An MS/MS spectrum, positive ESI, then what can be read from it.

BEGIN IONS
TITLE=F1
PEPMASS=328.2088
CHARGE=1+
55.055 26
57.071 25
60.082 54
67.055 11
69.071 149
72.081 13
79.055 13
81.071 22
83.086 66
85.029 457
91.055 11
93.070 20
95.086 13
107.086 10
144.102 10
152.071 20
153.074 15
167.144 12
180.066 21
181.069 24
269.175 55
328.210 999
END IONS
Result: Composition C15H31NNaO5+; not identified further. This ion alone may not settle the call. (p = 0.92). Observed at 158 s.
Peak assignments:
328.210 = C15H31NNaO5+ (precursor)
269.175 = C15H25O4+
152.071 = C8H10NO2+
93.070 = C7H9+
85.029 = C4H5O2+
83.086 = C6H11+
81.071 = C6H9+
69.071 = C5H9+
60.082 = C3H10N+
57.071 = C4H9+
55.055 = C4H7+

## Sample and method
Sample origin: Mus musculus
MS platform: Q Exactive Plus
Extract: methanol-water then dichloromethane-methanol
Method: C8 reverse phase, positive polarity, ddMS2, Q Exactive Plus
Latitude and longitude as deposited: 35.19 N, 97.44 W
Material: lung tissue
Treatment: influenza A virus infection
Health: influenza
Data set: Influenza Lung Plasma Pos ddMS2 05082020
